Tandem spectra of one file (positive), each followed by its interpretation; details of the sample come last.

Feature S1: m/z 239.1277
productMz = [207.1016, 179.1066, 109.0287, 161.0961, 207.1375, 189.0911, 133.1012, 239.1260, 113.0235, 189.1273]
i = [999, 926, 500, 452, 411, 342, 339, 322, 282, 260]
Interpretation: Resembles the [M+H]+ spectrum of Methyl jasmonate (CCC=CCC1C(=O)CCC1CC(=O)OC, m/z 225.1485); the precursor differs by +O -H2. 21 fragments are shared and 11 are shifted. That gives C13H18O4 ([M+H]+). The scaffold is a hypothesis. Retention 525 s.
Fragment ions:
239.1260 = C13H19O4+ precursor
207.1016 = C12H15O3+ (loss of CH4O)
189.0911 = C12H13O2+ (loss of CH6O2)
179.1066 = C11H15O2+ (loss of C2H4O2)
161.0961 = C11H13O+ (loss of C2H6O3)
133.1012 = C10H13+ (loss of C3H6O4)
109.0287 = C6H5O2+ (loss of C7H14O2)

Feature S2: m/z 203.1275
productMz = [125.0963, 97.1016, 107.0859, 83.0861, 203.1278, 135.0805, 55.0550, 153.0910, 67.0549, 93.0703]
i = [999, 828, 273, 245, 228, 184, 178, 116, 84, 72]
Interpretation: The ion is C10H19O4+. Possibly formed in the source. Retention 536 s.
Fragment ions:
203.1278 = C10H19O4+ precursor
153.0910 = C9H13O2+ (loss of CH6O2)
135.0805 = C9H11O+ (loss of CH8O3)
125.0963 = C8H13O+ (loss of C2H6O3)
107.0859 = C8H11+ (loss of C2H8O4)
97.1016 = C7H13+ (loss of C3H6O4)
93.0703 = C7H9+ (loss of C3H10O4)
83.0861 = C6H11+ (loss of C4H8O4)
67.0549 = C5H7+ (loss of C5H12O4)
55.0550 = C4H7+ (loss of C6H12O4)

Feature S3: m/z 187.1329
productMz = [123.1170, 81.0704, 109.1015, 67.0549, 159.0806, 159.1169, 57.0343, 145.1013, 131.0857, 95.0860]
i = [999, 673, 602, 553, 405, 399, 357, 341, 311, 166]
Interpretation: Likely formula C10H18O3 ([M+H]+, ion C10H19O3+). Retention 506 s.
Fragment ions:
123.1170 = C9H15+ (loss of CH2O2 + H2O)
109.1015 = C8H13+ (loss of C2H6O3)
95.0860 = C7H11+ (loss of C3H8O3)
81.0704 = C6H9+ (loss of C4H10O3)
67.0549 = C5H7+ (loss of C5H12O3)
57.0343 = C3H5O+ (loss of C7H14O2)

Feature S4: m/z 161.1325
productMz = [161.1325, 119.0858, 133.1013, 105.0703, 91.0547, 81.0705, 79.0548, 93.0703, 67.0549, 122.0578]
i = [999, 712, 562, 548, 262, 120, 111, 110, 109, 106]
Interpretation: The ion is C12H17+. Retention 539 s.
Fragment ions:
161.1325 = C12H17+ precursor
133.1013 = C10H13+ (loss of C2H4)
119.0858 = C9H11+ (loss of C3H6)
105.0703 = C8H9+ (loss of C4H8)
93.0703 = C7H9+ (loss of C5H8)
91.0547 = C7H7+ (loss of C5H10)
81.0705 = C6H9+ (loss of C6H8)
79.0548 = C6H7+ (loss of C6H10)
67.0549 = C5H7+ (loss of C7H10)

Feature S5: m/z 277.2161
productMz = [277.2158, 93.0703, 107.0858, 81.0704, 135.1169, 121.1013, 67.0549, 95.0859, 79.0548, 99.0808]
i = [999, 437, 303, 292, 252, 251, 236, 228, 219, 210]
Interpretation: The ion is C18H29O2+. Retention 525 s.
Fragment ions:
277.2158 = C18H29O2+ precursor
135.1169 = C10H15+ (loss of C8H14O2)
121.1013 = C9H13+ (loss of C9H16O2)
107.0858 = C8H11+ (loss of C10H18O2)
99.0808 = C6H11O+ (loss of C12H18O)
95.0859 = C7H11+ (loss of C11H18O2)
93.0703 = C7H9+ (loss of C11H20O2)
81.0704 = C6H9+ (loss of C12H20O2)
79.0548 = C6H7+ (loss of C12H22O2)
67.0549 = C5H7+

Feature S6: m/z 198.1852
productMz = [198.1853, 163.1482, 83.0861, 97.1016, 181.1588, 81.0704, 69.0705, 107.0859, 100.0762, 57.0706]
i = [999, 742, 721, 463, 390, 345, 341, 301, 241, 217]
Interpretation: The ion is C12H24NO+. Retention 535 s.
Fragment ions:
198.1853 = C12H24NO+ precursor
181.1588 = C12H21O+ (loss of NH3)
163.1482 = C12H19+ (loss of H2O + NH3)
107.0859 = C8H11+ (loss of C4H13NO)
100.0762 = C5H10NO+ (loss of C7H14)
97.1016 = C7H13+ (loss of C5H11NO)
83.0861 = C6H11+ (loss of C6H13NO)
81.0704 = C6H9+ (loss of C6H15NO)
69.0705 = C5H9+ (loss of C7H15NO)
57.0706 = C4H9+ (loss of C8H15NO)

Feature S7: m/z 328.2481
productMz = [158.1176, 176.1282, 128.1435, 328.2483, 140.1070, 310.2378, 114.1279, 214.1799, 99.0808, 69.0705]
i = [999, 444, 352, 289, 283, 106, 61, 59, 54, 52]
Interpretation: Level 3: C18H33NO4 | [M+H]+ | CC(C)CC1NC(=O)CCCCCCCC(C)OC(=O)CC1O or isomer. Retention 522 s.
Fragment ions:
328.2483 = C18H34NO4+ precursor
310.2378 = C18H32NO3+ (loss of H2O)
176.1282 = C8H18NO3+ (loss of C10H16O)
158.1176 = C8H16NO2+ (loss of C10H18O2)
140.1070 = C8H14NO+ (loss of C10H20O3)

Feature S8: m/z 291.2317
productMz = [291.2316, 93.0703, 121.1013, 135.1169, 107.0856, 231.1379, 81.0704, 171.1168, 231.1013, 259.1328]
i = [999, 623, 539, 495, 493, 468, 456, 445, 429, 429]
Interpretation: The ion is C19H31O2+. Retention 526 s.
Fragment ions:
291.2316 = C19H31O2+ precursor
135.1169 = C10H15+ (loss of C9H16O2)
121.1013 = C9H13+ (loss of C10H18O2)
107.0856 = C8H11+ (loss of C11H20O2)
93.0703 = C7H9+ (loss of C12H22O2)
81.0704 = C6H9+

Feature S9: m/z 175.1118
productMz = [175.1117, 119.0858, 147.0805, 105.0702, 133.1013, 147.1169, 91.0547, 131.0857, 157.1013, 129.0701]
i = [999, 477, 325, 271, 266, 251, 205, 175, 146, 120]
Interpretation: The ion is C12H15O+. Retention 493 s.
Fragment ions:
175.1117 = C12H15O+ precursor
157.1013 = C12H13+ (loss of H2O)
147.1169 = C11H15+ (loss of CO)
147.0805 = C10H11O+ (loss of C2H4)
133.1013 = C10H13+ (loss of C2H2O)
131.0857 = C10H11+ (loss of C2H4O)
129.0701 = C10H9+ (loss of C2H6O)
119.0858 = C9H11+ (loss of C3H4O)
105.0702 = C8H9+ (loss of C4H6O)
91.0547 = C7H7+ (loss of C5H8O)

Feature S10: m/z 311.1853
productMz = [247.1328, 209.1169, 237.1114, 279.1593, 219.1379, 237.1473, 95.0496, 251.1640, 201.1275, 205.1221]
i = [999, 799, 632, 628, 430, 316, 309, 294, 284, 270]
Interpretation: The ion is C17H27O5+. Retention 536 s.
Fragment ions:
279.1593 = C16H23O4+ (loss of CH4O)
251.1640 = C15H23O3+ (loss of C2H4O2)
247.1328 = C15H19O3+ (loss of C2H8O2)
219.1379 = C14H19O2+ (loss of C3H8O3)
209.1169 = C12H17O3+ (loss of C5H10O2)
205.1221 = C13H17O2+ (loss of C4H10O3)
201.1275 = C14H17O+ (loss of C3H10O4)
95.0496 = C6H7O+

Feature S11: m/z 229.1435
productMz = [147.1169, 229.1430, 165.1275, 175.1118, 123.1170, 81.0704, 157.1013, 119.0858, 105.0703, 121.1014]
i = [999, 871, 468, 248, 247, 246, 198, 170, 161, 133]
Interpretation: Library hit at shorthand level: FA 12:2;O2 | C12H20O4 | [M+H]+. Only the carbons, unsaturation and extra oxygens of the chain are known. Compound class: fatty acid. Retention 520 s.
Fragment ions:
229.1430 = C12H21O4+ precursor
175.1118 = C12H15O+ (loss of 3 H2O)
165.1275 = C11H17O+ (loss of CH2O2 + H2O)
157.1013 = C12H13+ (loss of H8O4)
147.1169 = C11H15+ (loss of CH6O4)
123.1170 = C9H15+ (loss of C3H6O4)
121.1014 = C9H13+ (loss of C3H8O4)
119.0858 = C9H11+ (loss of C3H10O4)
105.0703 = C8H9+ (loss of C4H12O4)
81.0704 = C6H9+ (loss of C6H12O4)

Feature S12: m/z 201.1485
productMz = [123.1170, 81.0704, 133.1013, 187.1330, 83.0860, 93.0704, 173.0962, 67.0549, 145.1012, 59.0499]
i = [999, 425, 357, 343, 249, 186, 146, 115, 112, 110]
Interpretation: Likely formula C11H20O3 ([M+H]+, ion C11H21O3+). Likely class: Fatty Acyls. Retention 496 s.
Chance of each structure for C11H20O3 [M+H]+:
Methyl 9-oxodecanoate, COC(=O)CCCCCCCC(C)=O 0.43
methyl (2S,4S,6R)-2,4,6-trimethyl-7-oxoheptanoate, COC(=O)C(C)CC(C)CC(C)C=O 0.05
something else 0.52
Fragment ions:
187.1330 = C10H19O3+ (loss of CH2)
133.1013 = C10H13+ (loss of CH8O3)
123.1170 = C9H15+ (loss of C2H6O3)
93.0704 = C7H9+ (loss of C4H12O3)
83.0860 = C6H11+ (loss of C5H10O3)
81.0704 = C6H9+ (loss of C5H12O3)
67.0549 = C5H7+ (loss of C6H14O3)
59.0499 = C3H7O+ (loss of C8H14O2)

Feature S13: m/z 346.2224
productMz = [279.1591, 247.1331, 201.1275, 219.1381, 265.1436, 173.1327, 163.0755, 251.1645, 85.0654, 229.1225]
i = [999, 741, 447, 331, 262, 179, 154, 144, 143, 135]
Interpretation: Likely formula C17H28O6 ([M+NH4]+, ion C17H32NO6+). Retention 507 s.
Fragment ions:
279.1591 = C16H23O4+ (loss of CH9NO2)
265.1436 = C15H21O4+ (loss of C2H11NO2)
251.1645 = C15H23O3+ (loss of C2H9NO3)
247.1331 = C15H19O3+ (loss of C2H13NO3)
229.1225 = C15H17O2+ (loss of C2H15NO4)
219.1381 = C14H19O2+ (loss of C3H13NO4)
201.1275 = C14H17O+ (loss of C3H15NO5)
173.1327 = C13H17+ (loss of C4H15NO6)
163.0755 = C10H11O2+ (loss of C7H21NO4)
85.0654 = C5H9O+

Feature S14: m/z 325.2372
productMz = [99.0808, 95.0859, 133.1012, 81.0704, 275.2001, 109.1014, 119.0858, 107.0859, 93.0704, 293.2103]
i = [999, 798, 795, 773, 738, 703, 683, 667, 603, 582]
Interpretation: The ion is C19H33O4+. Retention 533 s.
Fragment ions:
133.1012 = C10H13+ (loss of C9H20O4)
119.0858 = C9H11+
109.1014 = C8H13+
107.0859 = C8H11+
99.0808 = C6H11O+
95.0859 = C7H11+
93.0704 = C7H9+
81.0704 = C6H9+

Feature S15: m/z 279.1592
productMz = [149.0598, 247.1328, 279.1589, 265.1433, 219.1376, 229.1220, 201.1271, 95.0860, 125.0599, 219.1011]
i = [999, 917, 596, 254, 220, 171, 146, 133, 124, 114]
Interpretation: The ion is C16H23O4+. Retention 519 s.
Fragment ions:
279.1589 = C16H23O4+ precursor
265.1433 = C15H21O4+ (loss of CH2)
247.1328 = C15H19O3+ (loss of CH4O)
229.1220 = C15H17O2+ (loss of CH6O2)
219.1376 = C14H19O2+ (loss of C2H4O2)
201.1271 = C14H17O+ (loss of C2H6O3)
149.0598 = C9H9O2+ (loss of C7H14O2)
125.0599 = C7H9O2+ (loss of C9H14O2)
95.0860 = C7H11+ (loss of C9H12O4)

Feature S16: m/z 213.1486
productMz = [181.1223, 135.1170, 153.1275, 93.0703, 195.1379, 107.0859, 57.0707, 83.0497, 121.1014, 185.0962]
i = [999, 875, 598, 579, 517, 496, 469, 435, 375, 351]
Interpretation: The ion is C12H21O3+. Retention 510 s.
Fragment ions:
195.1379 = C12H19O2+ (loss of H2O)
181.1223 = C11H17O2+ (loss of CH4O)
153.1275 = C10H17O+ (loss of C2H4O2)
135.1170 = C10H15+ (loss of C2H6O3)
121.1014 = C9H13+ (loss of C3H8O3)
107.0859 = C8H11+ (loss of C4H10O3)
93.0703 = C7H9+ (loss of C5H12O3)
83.0497 = C5H7O+ (loss of C7H14O2)
57.0707 = C4H9+ (loss of C8H12O3)

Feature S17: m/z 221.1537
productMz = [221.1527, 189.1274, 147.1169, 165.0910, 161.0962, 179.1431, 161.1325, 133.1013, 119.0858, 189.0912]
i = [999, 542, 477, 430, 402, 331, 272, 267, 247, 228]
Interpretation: Unknown. Retention 510 s.

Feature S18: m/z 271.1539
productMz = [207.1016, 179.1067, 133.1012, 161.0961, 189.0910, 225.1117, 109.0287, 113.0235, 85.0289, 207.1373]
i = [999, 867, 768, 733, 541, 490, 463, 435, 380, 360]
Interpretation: Likely formula C14H22O5 ([M+H]+, ion C14H23O5+). Retention 525 s.
Chance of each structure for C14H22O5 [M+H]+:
dimethyl 4-oxododec-2-enedioate, COC(=O)C=CC(=O)CCCCCCCC(=O)OC 0.27
something else 0.73
Fragment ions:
207.1016 = C12H15O3+ (loss of C2H8O2)
189.0910 = C12H13O2+ (loss of C2H10O3)
179.1067 = C11H15O2+ (loss of C3H8O3)
161.0961 = C11H13O+ (loss of C3H10O4)
133.1012 = C10H13+ (loss of C4H10O5)
113.0235 = C5H5O3+ (loss of C9H18O2)
109.0287 = C6H5O2+ (loss of C8H18O3)
85.0289 = C4H5O2+ (loss of C10H18O3)

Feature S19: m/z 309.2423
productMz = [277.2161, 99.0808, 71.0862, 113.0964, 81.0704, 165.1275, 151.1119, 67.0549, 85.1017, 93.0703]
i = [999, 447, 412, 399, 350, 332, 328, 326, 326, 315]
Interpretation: Level 3: related to FA 18:3;O, with +CH2 (+14.0157 Da). (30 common, 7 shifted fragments) Likely C19H32O3, observed as [M+H]+. Reads as one more CH2 (methylated form or homolog). The formula is firmer than the structure. Retention 524 s.
Fragment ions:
277.2161 = C18H29O2+ (loss of CH4O)
165.1275 = C11H17O+ (loss of C8H16O2)
151.1119 = C10H15O+ (loss of C9H18O2)
113.0964 = C7H13O+ (loss of C12H20O2)
99.0808 = C6H11O+
93.0703 = C7H9+
85.1017 = C6H13+
81.0704 = C6H9+
71.0862 = C5H11+
67.0549 = C5H7+

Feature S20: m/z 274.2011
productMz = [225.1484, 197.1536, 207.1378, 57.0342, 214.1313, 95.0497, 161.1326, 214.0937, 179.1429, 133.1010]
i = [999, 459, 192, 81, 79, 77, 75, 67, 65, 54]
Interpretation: Likely formula C14H24O4 ([M+NH4]+, ion C14H28NO4+). Retention 504 s.
Fragment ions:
225.1484 = C13H21O3+ (loss of CH7NO)
207.1378 = C13H19O2+ (loss of CH9NO2)
197.1536 = C12H21O2+ (loss of C2H7NO2)
179.1429 = C12H19O+ (loss of C2H9NO3)
161.1326 = C12H17+ (loss of C2H11NO4)
133.1010 = C10H13+ (loss of C4H15NO4)
95.0497 = C6H7O+ (loss of C8H21NO3)
57.0342 = C3H5O+

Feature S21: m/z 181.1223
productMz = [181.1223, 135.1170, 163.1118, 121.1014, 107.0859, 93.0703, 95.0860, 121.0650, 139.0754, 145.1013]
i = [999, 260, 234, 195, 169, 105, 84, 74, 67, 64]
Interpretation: Putatively Dihydroactinidiolide (C11H16O2, [M+H]+): O1C(=O)C=C2C(C)(C)CCCC12C. Class: Organoheterocyclic compounds / Benzofurans. May be an in-source fragment of S16. Retention 508 s.
Fragment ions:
181.1223 = C11H17O2+ precursor
163.1118 = C11H15O+ (loss of H2O)
145.1013 = C11H13+ (loss of 2 H2O)
139.0754 = C8H11O2+ (loss of C3H6)
135.1170 = C10H15+ (loss of CH2O2)
121.1014 = C9H13+ (loss of C2H4O2)
121.0650 = C8H9O+ (loss of C3H8O)
107.0859 = C8H11+ (loss of C3H6O2)
95.0860 = C7H11+ (loss of C4H6O2)
93.0703 = C7H9+ (loss of C4H8O2)

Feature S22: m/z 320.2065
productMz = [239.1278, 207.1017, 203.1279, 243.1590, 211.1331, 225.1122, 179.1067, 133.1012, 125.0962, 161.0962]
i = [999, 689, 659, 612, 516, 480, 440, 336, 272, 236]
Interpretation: Likely formula C15H26O6 ([M+NH4]+, ion C15H30NO6+). Retention 526 s.
Fragment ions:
243.1590 = C13H23O4+ (loss of C2H7NO2)
239.1278 = C13H19O4+ (loss of C2H11NO2)
225.1122 = C12H17O4+ (loss of C3H13NO2)
211.1331 = C12H19O3+ (loss of C3H11NO3)
207.1017 = C12H15O3+ (loss of C3H15NO3)
203.1279 = C10H19O4+ (loss of C5H11NO2)
161.0962 = C11H13O+ (loss of C4H17NO5)
133.1012 = C10H13+ (loss of C5H17NO6)
125.0962 = C8H13O+ (loss of C7H17NO5)

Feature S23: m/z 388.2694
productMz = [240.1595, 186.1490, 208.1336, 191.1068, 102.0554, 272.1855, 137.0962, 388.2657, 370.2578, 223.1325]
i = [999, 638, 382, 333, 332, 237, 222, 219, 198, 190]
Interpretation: Formula only (level 4): C20H37NO6, [M+H]+. Retention 497 s.
Fragment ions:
272.1855 = C14H26NO4+ (loss of C6H12O2)
240.1595 = C13H22NO3+ (loss of C7H16O3)
208.1336 = C12H18NO2+ (loss of C8H20O4)
191.1068 = C12H15O2+ (loss of C8H23NO4)
186.1490 = C10H20NO2+
137.0962 = C9H13O+
102.0554 = C4H8NO2+

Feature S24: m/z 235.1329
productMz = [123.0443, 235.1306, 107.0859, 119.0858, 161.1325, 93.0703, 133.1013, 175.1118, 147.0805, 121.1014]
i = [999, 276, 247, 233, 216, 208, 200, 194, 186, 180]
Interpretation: The ion is C14H19O3+. Retention 508 s.
Fragment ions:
175.1118 = C12H15O+ (loss of C2H4O2)
161.1325 = C12H17+ (loss of C2H2O3)
147.0805 = C10H11O+ (loss of C4H8O2)
133.1013 = C10H13+ (loss of C4H6O3)
123.0443 = C7H7O2+ (loss of C7H12O)
121.1014 = C9H13+ (loss of C5H6O3)
119.0858 = C9H11+ (loss of C5H8O3)
107.0859 = C8H11+ (loss of C6H8O3)
93.0703 = C7H9+ (loss of C7H10O3)

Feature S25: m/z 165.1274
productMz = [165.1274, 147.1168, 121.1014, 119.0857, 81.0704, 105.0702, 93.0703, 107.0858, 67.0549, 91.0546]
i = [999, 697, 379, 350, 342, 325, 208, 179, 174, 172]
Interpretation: The ion is C11H17O+. Likely class: Organooxygen compounds. Possibly formed in the source. Co-elutes with S19, which gives this ion as a fragment: possibly formed in the source. Retention 521 s.
Fragment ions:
165.1274 = C11H17O+ precursor
147.1168 = C11H15+ (loss of H2O)
121.1014 = C9H13+ (loss of C2H4O)
119.0857 = C9H11+ (loss of C2H6O)
107.0858 = C8H11+ (loss of C3H6O)
105.0702 = C8H9+ (loss of C3H8O)
93.0703 = C7H9+ (loss of C4H8O)
91.0546 = C7H7+ (loss of C4H10O)
81.0704 = C6H9+ (loss of C5H8O)
67.0549 = C5H7+ (loss of C6H10O)

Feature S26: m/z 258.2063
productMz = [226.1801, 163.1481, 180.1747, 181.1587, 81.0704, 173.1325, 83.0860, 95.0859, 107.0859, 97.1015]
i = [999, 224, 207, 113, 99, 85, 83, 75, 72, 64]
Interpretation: Likely formula C14H27NO3 ([M+H]+, ion C14H28NO3+). Likely class: Fatty Acyls. Retention 532 s.
Chance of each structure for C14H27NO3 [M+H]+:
COC(=O)CCCCCCCCCCCC(N)=O (in silico) 0.09
14-amino-14-oxotetradecanoic acid, NC(=O)CCCCCCCCCCCCC(=O)O (in silico) 0.03
something else 0.88
Fragment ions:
226.1801 = C13H24NO2+ (loss of CH4O)
181.1587 = C12H21O+ (loss of C2H7NO2)
180.1747 = C12H22N+ (loss of C2H6O3)
173.1325 = C13H17+ (loss of CH11NO3)
163.1481 = C12H19+ (loss of C2H9NO3)
107.0859 = C8H11+ (loss of C6H17NO3)
97.1015 = C7H13+ (loss of C7H15NO3)
95.0859 = C7H11+ (loss of C7H17NO3)
83.0860 = C6H11+ (loss of C8H17NO3)
81.0704 = C6H9+ (loss of C8H19NO3)

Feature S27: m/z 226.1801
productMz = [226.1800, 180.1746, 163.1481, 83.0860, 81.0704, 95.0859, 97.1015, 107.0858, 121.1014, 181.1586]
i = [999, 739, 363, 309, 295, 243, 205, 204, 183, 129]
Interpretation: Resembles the [M+H-H2O]+ spectrum of FA 13:1;O2 (m/z 227.1642); the precursor differs by +HN -O. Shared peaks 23, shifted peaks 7. Ion formula C13H24NO2+. Likely change: O replaced by NH (such as acid to amide). The scaffold is a hypothesis. Possibly an in-source product of S26. Retention 532 s.
Fragment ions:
226.1800 = C13H24NO2+ precursor
181.1586 = C12H21O+ (loss of CH3NO)
180.1746 = C12H22N+ (loss of CH2O2)
163.1481 = C12H19+ (loss of CH5NO2)
121.1014 = C9H13+ (loss of C4H11NO2)
107.0858 = C8H11+ (loss of C5H13NO2)
97.1015 = C7H13+ (loss of C6H11NO2)
95.0859 = C7H11+ (loss of C6H13NO2)
83.0860 = C6H11+ (loss of C7H13NO2)
81.0704 = C6H9+ (loss of C7H15NO2)

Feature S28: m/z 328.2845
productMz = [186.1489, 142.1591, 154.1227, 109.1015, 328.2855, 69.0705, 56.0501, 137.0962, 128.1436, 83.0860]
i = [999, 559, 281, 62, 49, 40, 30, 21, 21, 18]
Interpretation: Tentative composition C19H38NO3+. Retention 529 s.
Fragment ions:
328.2855 = C19H38NO3+ precursor
186.1489 = C10H20NO2+ (loss of C9H18O)
154.1227 = C9H16NO+ (loss of C10H22O2)
142.1591 = C9H20N+ (loss of C10H18O3)
109.1015 = C8H13+

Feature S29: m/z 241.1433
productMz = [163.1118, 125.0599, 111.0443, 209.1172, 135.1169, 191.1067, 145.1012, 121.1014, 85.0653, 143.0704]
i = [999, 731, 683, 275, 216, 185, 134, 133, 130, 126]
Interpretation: The ion is C13H21O4+. Retention 498 s.
Fragment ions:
209.1172 = C12H17O3+ (loss of CH4O)
191.1067 = C12H15O2+ (loss of CH6O2)
163.1118 = C11H15O+ (loss of C2H6O3)
145.1012 = C11H13+ (loss of C2H8O4)
143.0704 = C7H11O3+ (loss of C6H10O)
135.1169 = C10H15+ (loss of C3H6O4)
125.0599 = C7H9O2+ (loss of C6H12O2)
121.1014 = C9H13+ (loss of C4H8O4)
111.0443 = C6H7O2+ (loss of C7H14O2)
85.0653 = C5H9O+ (loss of C8H12O3)

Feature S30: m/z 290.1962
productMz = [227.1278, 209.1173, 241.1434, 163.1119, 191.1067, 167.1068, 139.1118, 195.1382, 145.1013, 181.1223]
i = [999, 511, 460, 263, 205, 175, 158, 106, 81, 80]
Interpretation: Likely formula C14H24O5 ([M+NH4]+, ion C14H28NO5+). Retention 511 s.
Fragment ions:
241.1434 = C13H21O4+ (loss of CH7NO)
227.1278 = C12H19O4+ (loss of C2H9NO)
209.1173 = C12H17O3+ (loss of C2H11NO2)
195.1382 = C12H19O2+ (loss of C2H9NO3)
191.1067 = C12H15O2+ (loss of C2H13NO3)
181.1223 = C11H17O2+ (loss of C3H11NO3)
163.1119 = C11H15O+ (loss of C3H13NO4)
145.1013 = C11H13+ (loss of C3H15NO5)
139.1118 = C9H15O+ (loss of C5H13NO4)

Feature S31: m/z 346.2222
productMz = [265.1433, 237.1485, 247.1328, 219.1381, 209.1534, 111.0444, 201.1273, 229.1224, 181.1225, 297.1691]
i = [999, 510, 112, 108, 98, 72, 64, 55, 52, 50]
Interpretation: Likely formula C17H28O6 ([M+NH4]+, ion C17H32NO6+). Retention 528 s.
Fragment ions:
265.1433 = C15H21O4+ (loss of C2H11NO2)
247.1328 = C15H19O3+ (loss of C2H13NO3)
237.1485 = C14H21O3+ (loss of C3H11NO3)
229.1224 = C15H17O2+ (loss of C2H15NO4)
219.1381 = C14H19O2+ (loss of C3H13NO4)
209.1534 = C13H21O2+ (loss of C4H11NO4)
201.1273 = C14H17O+ (loss of C3H15NO5)
181.1225 = C11H17O2+ (loss of C6H15NO4)
111.0444 = C6H7O2+

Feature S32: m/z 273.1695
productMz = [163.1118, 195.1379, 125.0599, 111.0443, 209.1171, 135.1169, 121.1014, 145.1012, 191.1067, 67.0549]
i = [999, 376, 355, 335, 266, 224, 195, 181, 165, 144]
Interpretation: Likely formula C14H24O5 ([M+H]+, ion C14H25O5+). Retention 499 s.
Fragment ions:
209.1171 = C12H17O3+ (loss of C2H8O2)
195.1379 = C12H19O2+ (loss of C2H6O3)
191.1067 = C12H15O2+ (loss of C2H10O3)
163.1118 = C11H15O+ (loss of C3H10O4)
145.1012 = C11H13+ (loss of C3H12O5)
135.1169 = C10H15+ (loss of C4H10O5)
125.0599 = C7H9O2+ (loss of C7H16O3)
121.1014 = C9H13+ (loss of C5H12O5)
111.0443 = C6H7O2+ (loss of C8H18O3)
67.0549 = C5H7+

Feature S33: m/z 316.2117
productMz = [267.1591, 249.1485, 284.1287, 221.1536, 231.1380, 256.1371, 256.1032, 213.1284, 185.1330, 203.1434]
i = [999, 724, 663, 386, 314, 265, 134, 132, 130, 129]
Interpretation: Likely formula C16H26O5 ([M+NH4]+, ion C16H30NO5+). Retention 518 s.
Fragment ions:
267.1591 = C15H23O4+ (loss of CH7NO)
249.1485 = C15H21O3+ (loss of CH9NO2)
231.1380 = C15H19O2+ (loss of CH11NO3)
221.1536 = C14H21O2+ (loss of C2H9NO3)
213.1284 = C15H17O+ (loss of CH13NO4)
203.1434 = C14H19O+ (loss of C2H11NO4)
185.1330 = C14H17+ (loss of C2H13NO5)

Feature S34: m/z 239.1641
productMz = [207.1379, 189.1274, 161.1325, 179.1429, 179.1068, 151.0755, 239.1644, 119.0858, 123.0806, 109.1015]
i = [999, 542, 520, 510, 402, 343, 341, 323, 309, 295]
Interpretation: The ion is C14H23O3+. Retention 517 s.
Fragment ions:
239.1644 = C14H23O3+ precursor
207.1379 = C13H19O2+ (loss of CH4O)
189.1274 = C13H17O+ (loss of CH6O2)
179.1429 = C12H19O+ (loss of C2H4O2)
179.1068 = C11H15O2+ (loss of C3H8O)
161.1325 = C12H17+ (loss of C2H6O3)
151.0755 = C9H11O2+ (loss of C5H12O)
123.0806 = C8H11O+ (loss of C6H12O2)
119.0858 = C9H11+ (loss of C5H12O3)
109.1015 = C8H13+ (loss of C6H10O3)

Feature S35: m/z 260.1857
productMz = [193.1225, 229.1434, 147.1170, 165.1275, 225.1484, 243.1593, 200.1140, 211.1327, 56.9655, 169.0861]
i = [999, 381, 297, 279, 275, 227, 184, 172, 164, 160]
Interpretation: Likely formula C13H22O4 ([M+NH4]+, ion C13H26NO4+). Retention 493 s.
Fragment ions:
243.1593 = C13H23O4+ (loss of NH3)
229.1434 = C12H21O4+ (loss of CH5N)
225.1484 = C13H21O3+ (loss of H2O + NH3)
211.1327 = C12H19O3+ (loss of CH7NO)
193.1225 = C12H17O2+ (loss of CH9NO2)
165.1275 = C11H17O+ (loss of C2H9NO3)
147.1170 = C11H15+ (loss of C2H11NO4)

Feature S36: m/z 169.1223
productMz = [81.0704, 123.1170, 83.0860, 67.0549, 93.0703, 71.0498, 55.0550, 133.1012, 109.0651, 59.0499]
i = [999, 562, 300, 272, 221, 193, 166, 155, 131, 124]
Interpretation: The ion is C10H17O2+. Retention 496 s.
Fragment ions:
133.1012 = C10H13+ (loss of 2 H2O)
123.1170 = C9H15+ (loss of CH2O2)
109.0651 = C7H9O+ (loss of C3H8O)
93.0703 = C7H9+ (loss of C3H8O2)
83.0860 = C6H11+ (loss of C4H6O2)
81.0704 = C6H9+ (loss of C4H8O2)
71.0498 = C4H7O+ (loss of C6H10O)
67.0549 = C5H7+ (loss of C5H10O2)
59.0499 = C3H7O+ (loss of C7H10O)
55.0550 = C4H7+ (loss of C6H10O2)

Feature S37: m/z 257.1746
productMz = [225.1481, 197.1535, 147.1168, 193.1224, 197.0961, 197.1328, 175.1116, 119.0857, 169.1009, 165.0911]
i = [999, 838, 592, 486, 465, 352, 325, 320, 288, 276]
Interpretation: Likely formula C14H24O4 ([M+H]+, ion C14H25O4+). Retention 495 s.
Fragment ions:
225.1481 = C13H21O3+ (loss of CH4O)
197.1535 = C12H21O2+ (loss of C2H4O2)
193.1224 = C12H17O2+ (loss of C2H8O2)
175.1116 = C12H15O+ (loss of C2H10O3)
169.1009 = C13H13+ (loss of CH12O4)
147.1168 = C11H15+ (loss of C3H10O4)
119.0857 = C9H11+ (loss of C5H14O4)

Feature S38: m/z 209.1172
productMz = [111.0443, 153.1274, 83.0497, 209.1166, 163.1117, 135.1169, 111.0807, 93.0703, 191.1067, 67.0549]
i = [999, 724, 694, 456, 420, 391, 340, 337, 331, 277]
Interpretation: The ion is C12H17O3+. Retention 531 s.
Fragment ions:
209.1166 = C12H17O3+ precursor
191.1067 = C12H15O2+ (loss of H2O)
163.1117 = C11H15O+ (loss of CH2O2)
153.1274 = C10H17O+ (loss of C2O2)
135.1169 = C10H15+ (loss of C2H2O3)
111.0807 = C7H11O+ (loss of C5H6O2)
111.0443 = C6H7O2+ (loss of C6H10O)
93.0703 = C7H9+ (loss of C5H8O3)
83.0497 = C5H7O+ (loss of C7H10O2)
67.0549 = C5H7+ (loss of C7H10O3)

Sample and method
Source given for the study: environmental samples
Preparation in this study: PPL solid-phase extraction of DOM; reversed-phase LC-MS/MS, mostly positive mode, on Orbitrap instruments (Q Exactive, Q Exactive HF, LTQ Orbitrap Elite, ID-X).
Run details: material: algae extract 45% in marine DOM; extract: PPL solid-phase extraction; method: laboratory 7
Study: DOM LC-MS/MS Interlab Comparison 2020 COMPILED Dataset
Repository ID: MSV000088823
